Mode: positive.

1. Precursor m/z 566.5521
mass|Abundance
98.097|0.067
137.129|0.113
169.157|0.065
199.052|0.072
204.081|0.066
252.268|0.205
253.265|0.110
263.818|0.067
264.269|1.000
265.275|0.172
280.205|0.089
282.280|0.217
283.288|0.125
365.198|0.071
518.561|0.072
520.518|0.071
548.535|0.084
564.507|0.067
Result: Fragments are those of a ceramide. Mass fits Cer 18:1;O2/18:0, C36H71NO3, as [M+H]+. RT 12.5 min.
Peak formulas, by exact mass: m/z 98.097 C6H12N+ | m/z 252.268 C17H34N+ | m/z 264.269 C18H34N+ | m/z 282.280 C18H36NO+ | m/z 548.535 C36H70NO2+ loss of H2O

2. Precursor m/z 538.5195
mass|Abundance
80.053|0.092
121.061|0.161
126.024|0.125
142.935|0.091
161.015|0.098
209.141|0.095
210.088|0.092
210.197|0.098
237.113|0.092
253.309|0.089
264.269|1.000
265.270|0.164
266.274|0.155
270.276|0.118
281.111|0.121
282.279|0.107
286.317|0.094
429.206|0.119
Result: Lipid: Cer 18:1;O2/16:0 (C34H67NO3, [M+H]+). RT 8.4 min.
Peak formulas, by exact mass: m/z 264.269 C18H34N+ | m/z 282.279 C18H36NO+

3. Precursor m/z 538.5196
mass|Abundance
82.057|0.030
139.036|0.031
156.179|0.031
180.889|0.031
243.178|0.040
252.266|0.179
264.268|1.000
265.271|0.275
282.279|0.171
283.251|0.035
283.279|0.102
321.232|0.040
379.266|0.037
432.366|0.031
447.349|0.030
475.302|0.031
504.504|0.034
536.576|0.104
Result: [M+H]+ of Cer 18:1;O2/16:0, C34H67NO3 (rule-based lipid annotation). RT 8.7 min.
Peak formulas, by exact mass: m/z 264.268 C18H34N+ | m/z 282.279 C18H36NO+

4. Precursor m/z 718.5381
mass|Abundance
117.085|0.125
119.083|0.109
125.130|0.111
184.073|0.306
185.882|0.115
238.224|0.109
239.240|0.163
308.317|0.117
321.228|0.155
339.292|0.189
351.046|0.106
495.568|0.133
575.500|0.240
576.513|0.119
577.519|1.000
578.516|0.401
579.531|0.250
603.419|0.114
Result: Composition C39H77NO8P+; not identified further. Likely class: Glycerophospholipids. RT 13.1 min.
Peak formulas, by exact mass: m/z 184.073 C5H15NO4P+ | m/z 339.292 C24H37N+• | m/z 575.500 C37H67O4+ | m/z 576.513 C33H71NO4P+ | m/z 577.519 C37H69O4+ | m/z 578.516 C36H68NO4+ | m/z 579.531 C37H71O4+

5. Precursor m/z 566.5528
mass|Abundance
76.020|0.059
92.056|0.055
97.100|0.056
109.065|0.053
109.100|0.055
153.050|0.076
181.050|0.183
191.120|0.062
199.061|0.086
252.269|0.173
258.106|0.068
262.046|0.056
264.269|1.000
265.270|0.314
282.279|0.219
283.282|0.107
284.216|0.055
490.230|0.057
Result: Head-group and chain ions give ceramide: Cer 18:1;O2/18:0, C36H71NO3, [M+H]+. RT 12.6 min.
Peak formulas, by exact mass: m/z 109.065 C7H9O+ | m/z 252.269 C17H34N+ | m/z 264.269 C18H34N+ | m/z 282.279 C18H36NO+

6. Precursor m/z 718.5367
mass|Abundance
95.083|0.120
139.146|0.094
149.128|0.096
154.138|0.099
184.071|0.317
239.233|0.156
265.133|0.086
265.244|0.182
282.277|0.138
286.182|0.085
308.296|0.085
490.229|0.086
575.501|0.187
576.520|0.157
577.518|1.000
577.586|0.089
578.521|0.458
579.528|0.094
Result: Composition C39H77NO8P+; not identified further. Likely class: Glycerophospholipids. RT 11.3 min.
Peak formulas, by exact mass: m/z 282.277 C18H36NO+ | m/z 308.296 C20H38NO+ | m/z 575.501 C37H67O4+ | m/z 577.518 C37H69O4+

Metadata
Sample origin: Pseudomonas aeruginosa
Acquired on: maXis
Study design: Pseudomonas aeruginosa strains were grown as cultures with or without bicarbonate, and the agar medium was sampled at positions through its depth and width (3D sectioning) for metabolomics. The design compares several strains (PAO1, PA14, and two cystic fibrosis isolates) with and without bicarbonate, along with medium controls.
Strain: PA14
Treatment: bicarbonate
Dataset: Bicarbonate and Pseudomonas 3D
